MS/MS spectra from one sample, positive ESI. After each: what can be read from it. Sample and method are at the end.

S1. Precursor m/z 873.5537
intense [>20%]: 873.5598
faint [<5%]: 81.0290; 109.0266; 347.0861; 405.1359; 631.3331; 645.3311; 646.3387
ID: No confident match or formula. RT 3.0 min.

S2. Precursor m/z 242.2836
intense [>20%]: 57.0696 [C4H9+]; 71.0853 [C5H11+]; 85.1004 [C6H13+]
moderate [5-20%]: 58.0723; 72.0872; 86.1022; 242.2806 [C16H36N+ (precursor)]
ID: Composition C16H36N+; not identified further. RT 2.6 min.

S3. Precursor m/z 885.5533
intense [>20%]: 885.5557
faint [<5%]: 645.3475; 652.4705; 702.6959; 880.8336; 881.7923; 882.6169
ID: No confident match or formula. RT 3.0 min.

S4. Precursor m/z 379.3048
intense [>20%]: 57.0703 [C4H9+]; 71.0860 [C5H11+]; 85.0989; 89.0584 [C4H9O2+]
moderate [5-20%]: 86.1033; 87.0442 [C4H7O2+]; 98.1020
faint [<5%]: 73.0644 [C4H9O+]; 90.0648
ID: Likely formula C20H42O6 ([M+H]+, ion C20H43O6+). RT 2.4 min.
Ranked candidates for C20H42O6 [M+H]+: 2-[2-[2-[2-(2-decoxyethoxy)ethoxy]ethoxy]ethoxy]ethanol, CCCCCCCCCCOCCOCCOCCOCCOCCO (0.48) | CCCCCCC(C)CCOCCOCCOCCOCCOCCO (0.05) | none of these (0.47)

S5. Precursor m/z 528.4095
intense [>20%]: 511.3832 [C26H55O9+ loss of NH3]; 528.4103 [C26H58NO9+ (precursor)]
moderate [5-20%]: 89.0600 [C4H9O2+]; 133.0847 [C6H13O3+]; 177.1145; 512.3916
faint [<5%]: 85.0990; 185.1888 [C12H25O+]; 229.2134 [C14H29O2+]; 273.2428 [C16H33O3+]; 283.1777; 371.2231 [C16H35O9+]; 372.2253; 513.3927
ID: Composition C26H58NO9+; not identified further. RT 2.3 min.

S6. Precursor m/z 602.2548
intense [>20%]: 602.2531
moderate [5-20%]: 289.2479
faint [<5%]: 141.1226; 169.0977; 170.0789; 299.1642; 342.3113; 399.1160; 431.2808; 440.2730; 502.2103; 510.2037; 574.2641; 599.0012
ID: Unknown. RT 1.8 min.

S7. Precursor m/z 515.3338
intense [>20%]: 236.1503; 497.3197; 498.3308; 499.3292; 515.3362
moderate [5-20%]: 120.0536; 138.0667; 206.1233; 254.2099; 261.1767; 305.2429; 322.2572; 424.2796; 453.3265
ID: No confident match or formula. RT 2.6 min.

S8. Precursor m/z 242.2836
intense [>20%]: 57.0694 [C4H9+]
moderate [5-20%]: 57.0422; 69.0684 [C5H9+]; 120.0537; 146.0979; 158.0918; 159.1041
faint [<5%]: 59.0482; 67.0532
ID: Composition C16H36N+; not identified further. RT 2.6 min.

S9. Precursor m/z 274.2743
intense [>20%]: 57.0696 [C4H9+]; 70.0656 [C4H8N+]; 88.0772; 89.0752; 102.0894 [C5H12NO+]
moderate [5-20%]: 56.0486 [C3H6N+]; 68.0517; 69.0682 [C5H9+]; 71.0857 [C5H11+]; 109.0692; 167.0564
faint [<5%]: 123.0393; 212.2377
ID: Composition C16H36NO2+; not identified further. RT 2.0 min.
Ranked candidates: Lauryldiethanolamine, CCCCCCCCCCCCN(CCO)CCO as [M+H]+ (0.32) | 2-[2-ethyldecyl(2-hydroxyethyl)amino]ethanol, CCCCCCCCC(CC)CN(CCO)CCO as [M+H]+ (0.05) | Palmitic acid, CCCCCCCCCCCCCCCC(=O)O as [M+NH4]+ (0.04) | none of these (0.59)

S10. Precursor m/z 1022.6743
intense [>20%]: 1022.6799 [C52H92N7O13+ (precursor)]
faint [<5%]: 227.1765; 338.2339; 441.2660; 554.3518; 647.4484; 667.4311; 685.4523; 686.4498; 714.4794; 778.4965; 796.4996; 1004.6625 [C52H90N7O12+ loss of H2O]
ID: [M+H]+ of C52H91N7O13: Surfactin B, CC(C)CCCCCCCCC1CC(=O)NC(CCC(=O)O)C(=O)NC(CC(C)C)C(=O)NC(CC(C)C)C(=O)NC(C(C)C)C(=O)NC(CC(=O)O)C(=O)NC(CC(C)C)C(=O)NC(CC(C)C)C(=O)O1, or an isomer much like it. RT 2.8 min.
Ranked candidates for C52H91N7O13 [M+H]+: Surfactin B, CC(C)CCCCCCCCC1CC(=O)NC(CCC(=O)O)C(=O)NC(CC(C)C)C(=O)NC(CC(C)C)C(=O)NC(C(C)C)C(=O)NC(CC(=O)O)C(=O)NC(CC(C)C)C(=O)NC(CC(C)C)C(=O)O1 (0.19) | Surfactin, CCCCCCCCCCCC1CC(=O)NC(CCC(=O)O)C(=O)NC(CC(C)C)C(=O)NC(CC(C)C)C(=O)NC(C(C)C)C(=O)NC(CC(=O)O)C(=O)NC(CC(C)C)C(=O)NC(CC(C)C)C(=O)O1 (0.16) | CCC(C)C1NC(=O)C(CC(C)C)NC(=O)C(CC(=O)O)NC(=O)C(C(C)C)NC(=O)C(CC(C)C)NC(=O)C(CC(C)C)NC(=O)C(CCC(=O)O)NC(=O)CC(CCCCCCCCC(C)C)OC1=O (0.13) | CCC(C)CCCCCCCC1CC(=O)NC(CCC(=O)O)C(=O)NC(CC(C)C)C(=O)NC(CC(C)C)C(=O)NC(C(C)C)C(=O)NC(CC(=O)O)C(=O)NC(CC(C)C)C(=O)NC(CC(C)C)C(=O)O1 (0.09) | CC(C)CCCCCCCCCC1CC(=O)NC(CC(=O)O)C(=O)NC(CC(C)C)C(=O)NC(CC(C)C)C(=O)NC(C(C)C)C(=O)NC(C(C)C)C(=O)NC(CCC(=O)O)C(=O)NC(CC(C)C)C(=O)O1 (0.04) | none of these (0.39)

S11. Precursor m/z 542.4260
intense [>20%]: 525.4022 [C27H57O9+ loss of NH3]; 542.4288 [C27H60NO9+ (precursor)]
moderate [5-20%]: 89.0575; 526.3987
faint [<5%]: 73.0656 [C4H9O+]; 85.0980; 100.1255; 117.0916 [C6H13O2+]; 133.0891; 134.0864; 199.2032 [C13H27O+]; 243.2337; 287.2551 [C17H35O3+]; 371.2232 [C16H35O9+]
ID: Likely formula C27H56O9 ([M+NH4]+, ion C27H60NO9+). Likely class: Organooxygen compounds. RT 2.4 min.
Ranked candidates for C27H56O9 [M+NH4]+: CCCCCCCCCCCOCCOCCOCCOCCOCCOCCOCCOCCO (0.47) | none of these (0.53)

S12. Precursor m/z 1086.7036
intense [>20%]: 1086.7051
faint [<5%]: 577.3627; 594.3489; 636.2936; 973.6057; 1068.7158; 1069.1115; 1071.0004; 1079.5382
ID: Not annotated. RT 3.0 min.

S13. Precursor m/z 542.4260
intense [>20%]: 57.0686 [C4H9+]; 71.0847 [C5H11+]; 85.1008 [C6H13+]; 89.0595 [C4H9O2+]
moderate [5-20%]: 73.0649 [C4H9O+]; 87.0441 [C4H7O2+]; 90.0596; 97.1005 [C7H13+]; 244.2198; 401.2197; 493.7788
faint [<5%]: 243.2840; 244.1681 [C16H22NO+]; 310.2238 [C14H32NO6+]
ID: Likely formula C27H56O9 ([M+NH4]+, ion C27H60NO9+). Likely class: Organooxygen compounds. RT 2.5 min.
Ranked candidates for C27H56O9 [M+NH4]+: CCCCCCCCCCCOCCOCCOCCOCCOCCOCCOCCOCCO (0.50) | none of these (0.50)

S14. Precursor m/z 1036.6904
intense [>20%]: 86.0967 [C5H12N+]; 227.1775 [C17H23+]; 370.2613; 441.2691; 596.4257; 685.4514; 686.4550; 1036.6816 [C53H94N7O13+ (precursor)]
moderate [5-20%]: 328.1895; 342.1971; 352.2455; 465.3255; 483.3408; 808.5630
ID: [M+H]+ of C53H93N7O13: Surfactin C, CC(C)CCCCCCCCCC1CC(O)=NC(CCC(=O)O)C(O)=NC(CC(C)C)C(O)=NC(CC(C)C)C(O)=NC(C(C)C)C(O)=NC(CC(=O)O)C(O)=NC(CC(C)C)C(O)=NC(CC(C)C)C(=O)O1, or an isomer much like it. RT 2.8 min.
Ranked candidates for C53H93N7O13 [M+H]+: Surfactin C, CC(C)CCCCCCCCCC1CC(O)=NC(CCC(=O)O)C(O)=NC(CC(C)C)C(O)=NC(CC(C)C)C(O)=NC(C(C)C)C(O)=NC(CC(=O)O)C(O)=NC(CC(C)C)C(O)=NC(CC(C)C)C(=O)O1 (0.46) | CC(C)CCCCCCCCCCC1OC(=O)C(CC(C)C)NC(=O)C(CC(C)C)NC(=O)C(CC(=O)O)NC(=O)C(C(C)C)NC(=O)C(CC(C)C)NC(=O)C(CC(C)C)NC(=O)C(CCC(=O)O)NC1=O (0.17) | CCCCCCCCCCCCC1CC(=O)NC(CCC(=O)O)C(=O)NC(CC(C)C)C(=O)NC(CC(C)C)C(=O)NC(C(C)C)C(=O)NC(CC(=O)O)C(=O)NC(CC(C)C)C(=O)NC(CC(C)C)C(=O)O1 (0.05) | CCC(C)CCCCCCCCC1CC(O)=NC(CCC(=O)O)C(O)=NC(CC(C)C)C(O)=NC(CC(C)C)C(O)=NC(C(C)C)C(O)=NC(CC(=O)O)C(O)=NC(CC(C)C)C(O)=NC(CC(C)C)C(=O)O1 (0.05) | CC(C)CCCCCCCCCC1CC(=O)OC(=O)CCC(N)C(=O)NC(CC(C)C)C(=O)NC(CC(C)C)C(=O)NC(C(C)C)C(=O)NC(CC(=O)O)C(=O)NC(CC(C)C)C(=O)NC(CC(C)C)C(=O)O1 (0.05) | none of these (0.22)

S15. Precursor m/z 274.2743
intense [>20%]: 57.0712 [C4H9+]; 58.0629; 70.0662 [C4H8N+]; 88.0765 [C4H10NO+]
moderate [5-20%]: 55.0528 [C4H7+]; 58.0754; 60.0421; 62.0575; 71.0704; 71.0832; 102.0897 [C5H12NO+]; 106.0827; 262.7463
faint [<5%]: 126.1155
ID: Composition C16H36NO2+; not identified further. RT 2.0 min.
Ranked candidates: Lauryldiethanolamine, CCCCCCCCCCCCN(CCO)CCO as [M+H]+ (0.32) | 2-[2-ethyldecyl(2-hydroxyethyl)amino]ethanol, CCCCCCCCC(CC)CN(CCO)CCO as [M+H]+ (0.05) | Palmitic acid, CCCCCCCCCCCCCCCC(=O)O as [M+NH4]+ (0.04) | none of these (0.59)

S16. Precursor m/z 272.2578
intense [>20%]: 56.0492 [C3H6N+]; 57.0694 [C4H9+]; 58.0645 [C3H8N+]; 70.0664 [C4H8N+]; 88.0756 [C4H10NO+]; 100.0794
moderate [5-20%]: 71.0872; 74.0620; 204.0432
ID: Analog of Lauryldiethanolamine (CCCCCCCCCCCCN(CCO)CCO); mass difference -2.0157, -H2. Ion C16H34NO2+, neutral C16H33NO2. The scaffold is a hypothesis. RT 2.0 min.

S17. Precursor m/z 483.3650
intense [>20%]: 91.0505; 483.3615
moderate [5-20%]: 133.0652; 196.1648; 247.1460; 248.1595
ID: Unassigned. RT 2.2 min.

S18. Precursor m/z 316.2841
intense [>20%]: 57.0700 [C4H9+]; 70.0662 [C4H8N+]; 87.0451 [C4H7O2+]; 88.0746 [C4H10NO+]
moderate [5-20%]: 58.0637 [C3H8N+]; 71.0873; 88.0469; 89.0798; 93.0751; 102.0904 [C5H12NO+]; 233.8029
faint [<5%]: 74.0614 [C3H8NO+]
ID: Composition C18H38NO3+; not identified further. RT 2.1 min.

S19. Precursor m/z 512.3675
intense [>20%]: 70.0654 [C4H8N+]; 84.0437 [C4H6NO+]; 102.0548 [C4H8NO2+]; 115.0864 [C5H11N2O+]
moderate [5-20%]: 55.0545 [C4H7+]; 71.0677; 85.0303; 97.0735; 123.0802 [C8H11O+]; 123.1135; 189.1197; 208.1046; 283.2592
faint [<5%]: 268.2619 [C17H34NO+]
ID: Likely formula C27H49N3O6 ([M+H]+, ion C27H50N3O6+). Likely class: Carboxylic acids and derivatives. RT 2.3 min.
Ranked candidates for C27H49N3O6 [M+H]+: CCCCCCC=CCCCCCCCCC(=O)NC(CCC(=O)O)C(=O)NC(CCCN)C(=O)O (in silico) (0.20) | none of these (0.80)

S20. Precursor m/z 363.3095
intense [>20%]: 57.0702 [C4H9+]; 71.0842 [C5H11+]; 89.0604; 133.0866
moderate [5-20%]: 85.1032; 107.0746; 111.0773; 135.0862; 151.0883; 196.1243; 255.0738; 268.1753
faint [<5%]: 195.1230 [C8H19O5+]; 231.1384
ID: Formula C20H42O5, ion [M+H]+. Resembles 3,6,9,12-Tetraoxatetracosan-1-ol (CCCCCCCCCCCCOCCOCCOCCOCCO) but not peak for peak; possibly an isomer. The spectrum does not place double bonds or branches. RT 2.6 min.

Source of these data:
Species: Antarctic bacteria
Acquired on: Agilent QTOF
Treatment: sodium nitroprusside (SNP)
Medium: SCA
Data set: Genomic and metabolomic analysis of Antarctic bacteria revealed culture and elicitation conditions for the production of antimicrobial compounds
